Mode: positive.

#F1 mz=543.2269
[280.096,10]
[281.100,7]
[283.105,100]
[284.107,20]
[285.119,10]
The ion is C28H32N4NaO6+. Confidence 0.98. Eluted at 3.1 min.

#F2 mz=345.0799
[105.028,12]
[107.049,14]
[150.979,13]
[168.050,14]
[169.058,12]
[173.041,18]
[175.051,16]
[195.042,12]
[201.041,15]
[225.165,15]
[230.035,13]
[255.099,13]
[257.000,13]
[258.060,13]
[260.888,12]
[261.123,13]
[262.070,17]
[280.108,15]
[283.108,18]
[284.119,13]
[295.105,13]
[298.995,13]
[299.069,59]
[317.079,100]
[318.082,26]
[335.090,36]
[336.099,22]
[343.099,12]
Unassigned. Eluted at 3.1 min.

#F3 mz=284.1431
[130.065,100] (C9H8N+)
[131.067,14]
[132.081,8] (C9H10N+)
[159.092,8] (C10H11N2+)
[170.059,10] (C11H8NO+)
cyclo(L-Trp-L-Pro), O=C1NC(Cc2c[nH]c3ccccc23)C(=O)N2CCCC12 or a close isomer (C16H17N3O2, [M+H]+). Likely class: Carboxylic acids and derivatives. Confidence 0.96. Eluted at 4.0 min.
Candidates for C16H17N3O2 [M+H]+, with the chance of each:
- cyclo(L-Trp-L-Pro), O=C1NC(Cc2c[nH]c3ccccc23)C(=O)N2CCCC12 (0.96)
- not listed (0.04)

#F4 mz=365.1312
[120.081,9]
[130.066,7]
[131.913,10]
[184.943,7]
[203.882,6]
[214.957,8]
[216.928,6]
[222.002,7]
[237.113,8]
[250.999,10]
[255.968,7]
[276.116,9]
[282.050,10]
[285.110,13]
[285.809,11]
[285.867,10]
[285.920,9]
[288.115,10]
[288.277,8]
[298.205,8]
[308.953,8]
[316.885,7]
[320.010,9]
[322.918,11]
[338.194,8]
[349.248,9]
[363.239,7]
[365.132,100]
No confident match or formula. Eluted at 7.5 min.

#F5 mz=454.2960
[142.036,15]
[149.059,16] (C9H9O2+)
[155.010,22] (C3H8O5P+)
[173.022,26]
[204.078,14] (C8H15NO3P+)
[216.064,36]
[241.995,15]
[244.992,16]
[274.973,15]
[278.283,14] (C19H36N+)
[282.282,28]
[283.283,17]
[313.274,100] (C19H37O3+)
[314.277,30]
[351.125,18]
[352.127,18]
[387.143,24]
[393.239,51] (C19H38O6P+ (C2H7NO lost))
[405.161,25]
[409.264,21]
[411.166,15]
[411.290,17] (C20H44O6P+ (HNCO lost))
[413.667,17]
[424.165,21]
[426.655,15]
[436.283,29] (C21H43NO6P+ (H2O lost))
[450.188,15]
[452.319,15]
Lipid: LPE 16:0 (C21H44NO7P, [M+H]+). Eluted at 9.1 min.

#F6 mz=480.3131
[105.114,8]
[107.082,6]
[111.115,8] (C8H15+)
[149.132,12] (C11H17+)
[220.909,7]
[265.061,8]
[265.252,9] (C18H33O+)
[269.917,8]
[274.030,7]
[278.980,8]
[283.138,7]
[288.978,9]
[339.289,100] (C21H39O3+)
[340.292,29]
[341.294,9]
[369.139,8]
[378.206,7] (C17H33NO6P+)
[397.170,7]
[405.156,11]
[406.124,7]
[431.185,8]
[432.144,7]
[434.821,8]
[437.239,9]
[437.964,7]
[445.194,7]
[460.700,7]
[480.310,13] (precursor)
[M+H]+ of LPE 18:1, C23H46NO7P (rule-based lipid annotation). Eluted at 9.2 min.

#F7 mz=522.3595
[104.107,10] (C5H14NO+)
[111.983,9]
[124.997,8]
[179.924,9]
[184.074,100]
[187.006,9]
[295.089,10]
[362.242,10] (C18H37NO4P+)
[365.184,9]
[381.203,12] (C17H34O7P+)
[417.206,13]
[435.218,20]
[453.227,32]
[454.234,11]
[471.263,8]
[477.266,10]
[478.132,12]
[478.257,20]
[478.767,8]
[479.321,9]
[488.571,13]
[490.720,8]
[492.657,13]
[496.267,8]
[497.278,9]
[518.266,11]
[520.298,10]
[522.353,27] (precursor)
LPC 18:1, C26H52NO7P, [M+H]+; lysophosphatidylcholine by its class-specific fragments. Eluted at 9.3 min.

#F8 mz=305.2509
[91.125,7]
[119.086,9] (C9H11+)
[121.101,9] (C9H13+)
[133.099,23] (C10H13+)
[143.086,8] (C11H11+)
[145.097,9]
[147.118,14] (C11H15+)
[149.133,8] (C11H17+)
[159.111,8]
[161.132,14] (C12H17+)
[173.130,13] (C13H17+)
[177.167,6]
[185.131,16]
[187.149,9] (C14H19+)
[199.151,8]
[201.165,8] (C15H21+)
[205.158,8] (C14H21O+)
[213.165,8]
[235.168,8] (C15H23O2+ (C5H10 lost))
[245.189,11] (C17H25O+ (C3H8O lost))
[246.198,8]
[269.227,34] (C20H29+ (2 H2O lost))
[270.230,10]
[285.218,7]
[287.237,100] (C20H31O+ (H2O lost))
[288.239,21]
[303.235,13]
[305.247,40] (precursor)
Likely formula C20H32O2 ([M+H]+, ion C20H33O2+). Confidence 0.85. Eluted at 10.1 min.
Candidates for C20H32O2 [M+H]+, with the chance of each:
- mestanolone, CC12CCC(=O)CC1CCC1C2CCC2(C)C1CCC2(C)O (0.46)
- not listed (0.54)

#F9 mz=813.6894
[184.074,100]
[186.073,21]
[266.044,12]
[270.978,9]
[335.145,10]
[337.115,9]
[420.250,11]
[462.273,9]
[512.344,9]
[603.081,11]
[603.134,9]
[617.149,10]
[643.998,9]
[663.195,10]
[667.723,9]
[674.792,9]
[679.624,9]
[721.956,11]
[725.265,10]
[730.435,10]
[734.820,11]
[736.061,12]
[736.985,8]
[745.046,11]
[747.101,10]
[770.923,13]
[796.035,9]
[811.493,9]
Level 3: SM 42:2;O2 | C47H93N2O6P | [M+H]+. Eluted at 10.2 min.

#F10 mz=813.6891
[124.998,33]
[184.073,100] (C5H15NO4P+)
[185.079,21]
[292.820,11]
[301.821,12]
[365.127,13]
[383.020,11]
[409.166,12]
[413.214,14]
[418.319,11]
[421.226,13]
[437.868,9]
[485.326,9]
[490.161,12]
[496.039,10]
[521.289,11]
[539.784,9]
[576.906,11]
[585.971,11]
[587.166,11]
[594.277,10]
[666.834,12]
[715.804,11]
[737.596,10]
[750.750,9]
[810.540,11]
[810.595,17]
[813.687,41] (precursor)
[M+H]+ of SM 42:2;O2, C47H93N2O6P (rule-based lipid annotation). Eluted at 11.0 min.

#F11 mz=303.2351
[91.053,12] (C7H7+)
[105.071,13] (C8H9+)
[119.087,10] (C9H11+)
[131.086,10] (C10H11+)
[133.101,11] (C10H13+)
[135.116,13] (C10H15+)
[143.087,10]
[145.100,8] (C11H13+)
[147.115,11] (C11H15+)
[155.081,6]
[159.115,13] (C12H15+)
[161.133,10] (C12H17+)
[162.139,7]
[167.108,10]
[169.099,9]
[172.119,6]
[175.145,8]
[183.116,7]
[189.160,12]
[215.138,6]
[221.155,9] (C14H21O2+ (C6H10 lost))
[235.168,6] (C15H23O2+ (C5H8 lost))
[239.176,6]
[257.189,6] (C18H25O+ (C2H6O lost))
[261.185,6] (C17H25O2+ (C3H6 lost))
[267.203,6]
[285.219,15] (C20H29O+ (H2O lost))
[303.231,100] (precursor)
The ion is C20H31O2+. Confidence 0.98. Eluted at 11.1 min.

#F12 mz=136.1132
[106.063,6] (C7H8N+ (C2H6 lost))
[117.960,6]
[120.082,9] (C8H10N+ (CH4 lost))
[121.088,58]
[134.095,23]
[136.112,100] (precursor)
The ion is C9H14N+. Likely class: Pyridines and derivatives. Confidence 1.00. Eluted at 11.2 min.

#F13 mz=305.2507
[105.071,15] (C8H9+)
[109.099,9] (C8H13+)
[121.100,14] (C9H13+)
[131.087,9] (C10H11+)
[133.102,13] (C10H13+)
[135.080,9] (C9H11O+)
[135.119,8]
[144.089,9]
[147.117,18] (C11H15+)
[149.091,10]
[153.087,15]
[157.103,13]
[161.133,13] (C12H17+)
[175.147,19] (C13H19+)
[177.161,8] (C13H21+)
[193.122,11] (C12H17O2+)
[195.138,10] (C12H19O2+)
[207.136,18] (C13H19O2+ (C7H14 lost))
[221.153,28] (C14H21O2+ (C6H12 lost))
[235.170,17] (C15H23O2+ (C5H10 lost))
[245.228,14] (C18H29+ (C2H4O2 lost))
[249.180,12]
[259.202,13]
[269.224,19] (C20H29+ (2 H2O lost))
[285.214,9]
[287.238,19] (C20H31O+ (H2O lost))
[288.239,10]
[305.247,100] (precursor)
The ion is C20H33O2+. Confidence 1.00. Eluted at 11.8 min.

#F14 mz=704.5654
[98.983,13] (H4O4P+)
[184.074,100]
[185.076,9]
[186.082,10]
[313.307,12] (C20H41O2+)
[322.311,11] (C21H40NO+)
[338.161,10]
[376.860,10]
[383.804,11]
[409.267,12] (C20H42O6P+)
[443.039,11]
[484.204,10]
[511.102,12]
[538.255,10]
[563.534,37]
[564.548,17]
[581.816,10]
[636.883,9]
[658.381,10]
[670.137,12]
[672.440,16]
[672.945,25]
[673.439,10]
[673.480,12]
[673.976,11]
[683.911,11]
[702.470,9]
[704.557,22] (precursor)
ether phosphatidylcholine; PC O-31:1; C39H78NO7P; [M+H]+. Eluted at 12.1 min.

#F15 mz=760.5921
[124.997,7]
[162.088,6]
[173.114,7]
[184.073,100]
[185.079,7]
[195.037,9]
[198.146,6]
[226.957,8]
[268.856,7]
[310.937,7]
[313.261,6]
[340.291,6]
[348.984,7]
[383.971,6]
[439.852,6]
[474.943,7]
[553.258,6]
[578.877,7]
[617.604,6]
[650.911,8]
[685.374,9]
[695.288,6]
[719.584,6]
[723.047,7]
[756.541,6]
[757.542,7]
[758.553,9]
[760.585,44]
Fragments are those of a phosphatidylcholine. Mass fits PC 34:1, C42H82NO8P, as [M+H]+. Eluted at 12.1 min.

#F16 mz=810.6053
[98.985,4]
[104.091,3]
[104.105,3]
[124.999,10] (C2H6O4P+)
[137.038,4]
[184.073,100] (C5H15NO4P+)
[185.077,12]
[279.147,4]
[349.936,4]
[352.035,4]
[445.757,3]
[477.749,4]
[493.206,4]
[544.799,4]
[617.322,3]
[728.591,4] (C42H83NO6P+ (C4H2O2 lost))
[731.839,4]
[787.885,3]
[808.486,3]
[808.531,3]
[808.589,3]
[810.598,12] (precursor)
Fragments are those of a phosphatidylcholine. Mass fits PC 38:4, C46H84NO8P, as [M+H]+. Eluted at 12.2 min.

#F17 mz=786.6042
[124.999,7] (C2H6O4P+)
[165.145,8]
[184.073,100] (C5H15NO4P+)
[185.073,10]
[226.952,8]
[286.314,8]
[331.240,6]
[343.865,6]
[364.287,7] (C22H38NO3+)
[364.872,7]
[417.854,9]
[434.800,6]
[473.288,6]
[498.901,6]
[500.160,6]
[518.385,9]
[539.437,6] (C29H64O6P+)
[580.262,6]
[586.954,6]
[683.807,6]
[719.472,7]
[720.246,7]
[741.102,6]
[783.451,6]
[783.577,12]
[784.583,13]
[784.860,7]
[786.599,19] (precursor)
PC 36:2, C44H84NO8P, [M+H]+; phosphatidylcholine by its class-specific fragments. Eluted at 12.2 min.

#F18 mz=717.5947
[104.103,8]
[125.000,10]
[181.101,10] (C14H13+)
[183.210,9] (C13H27+)
[184.074,100]
[247.012,8]
[275.277,9]
[296.294,8] (C19H38NO+)
[307.169,8]
[335.215,9]
[359.268,8]
[370.352,8]
[385.181,12]
[433.295,9]
[498.893,8]
[575.486,9] (C32H68N2O4P+)
[575.537,10]
[577.562,14]
[578.588,8] (C38H76NO2+)
[582.248,9]
[585.369,9]
[614.162,9]
[630.271,9]
[659.010,8]
[659.287,13]
[714.500,10]
[715.468,15]
[717.588,34] (precursor)
Level 3: SM 35:1;O2 | C40H81N2O6P | [M+H]+. Eluted at 12.2 min.

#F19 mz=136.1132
[91.054,6] (C7H7+ (C2H7N lost))
[104.050,9]
[106.067,13] (C7H8N+ (C2H6 lost))
[107.072,5]
[107.087,5] (C8H11+ (CH3N lost))
[120.080,18] (C8H10N+ (CH4 lost))
[121.088,43]
[122.089,6]
[123.968,3]
[134.095,10]
[136.111,100] (precursor)
The ion is C9H14N+. Likely class: Pyridines and derivatives. Confidence 1.00. Eluted at 12.3 min.

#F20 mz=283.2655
[95.085,16] (C7H11+)
[107.086,13] (C8H11+)
[111.076,17]
[111.117,16] (C8H15+)
[121.100,21] (C9H13+)
[125.095,19] (C8H13O+)
[135.118,37] (C10H15+)
[139.112,37] (C9H15O+)
[149.133,51] (C11H17+)
[150.137,10]
[153.126,19] (C10H17O+)
[157.123,10] (C9H17O2+)
[163.149,31]
[167.145,22]
[171.137,15] (C10H19O2+)
[177.163,59]
[181.158,26] (C12H21O+)
[191.178,21]
[195.176,14] (C13H23O+ (C5H12O lost))
[205.195,14] (C15H25+ (C3H10O2 lost))
[209.191,15] (C14H25O+ (C4H10O lost))
[223.205,12] (C15H27O+ (C3H8O lost))
[247.241,100] (C18H31+ (2 H2O lost))
[248.245,11]
[265.255,65]
[266.220,9]
[266.253,18]
[283.261,21] (precursor)
The ion is C18H35O2+. Confidence 1.00. Eluted at 12.5 min.

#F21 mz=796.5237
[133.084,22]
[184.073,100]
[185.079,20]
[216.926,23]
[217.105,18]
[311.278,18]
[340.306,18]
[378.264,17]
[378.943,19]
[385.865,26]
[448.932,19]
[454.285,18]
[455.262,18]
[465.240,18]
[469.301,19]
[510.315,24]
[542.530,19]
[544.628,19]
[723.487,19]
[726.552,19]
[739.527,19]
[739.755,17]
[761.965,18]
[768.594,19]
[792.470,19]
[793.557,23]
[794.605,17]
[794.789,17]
No annotation. Eluted at 12.8 min.

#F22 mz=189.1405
[108.902,7]
[116.065,9]
[118.943,13]
[121.082,8]
[128.961,9]
[134.097,73] (C9H12N+ (C3H5N lost))
[135.099,20]
[145.950,4]
[146.085,8]
[148.113,18] (C10H14N+ (C2H3N lost))
[149.121,47]
[150.123,16]
[160.111,7] (C11H14N+ (CH3N lost))
[161.106,7] (C10H13N2+ (C2H4 lost))
[163.131,11]
[172.107,10]
[174.118,9]
[176.091,8]
[187.124,21]
[189.139,100] (precursor)
The ion is C12H17N2+. Confidence 0.99. Eluted at 13.2 min.

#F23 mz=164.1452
[106.062,3]
[107.076,4]
[119.931,3]
[120.082,9] (C8H10N+ (C3H8 lost))
[134.095,26] (C9H12N+ (C2H6 lost))
[135.104,48]
[136.107,10]
[146.078,3]
[146.100,6]
[147.095,5]
[148.111,14] (C10H14N+ (CH4 lost))
[149.121,28]
[150.123,3]
[162.109,3]
[164.143,100] (precursor)
Likely formula C11H17N ([M+H]+, ion C11H18N+). Likely class: Pyridines and derivatives. Confidence 0.99. Eluted at 13.4 min.

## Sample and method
Sample origin: Fusobacterium periodonticum
Acquired on: maXis
Preparation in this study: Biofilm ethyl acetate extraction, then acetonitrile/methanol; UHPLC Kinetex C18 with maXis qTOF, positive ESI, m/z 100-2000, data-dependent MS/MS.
Material: biofilm extract
Title: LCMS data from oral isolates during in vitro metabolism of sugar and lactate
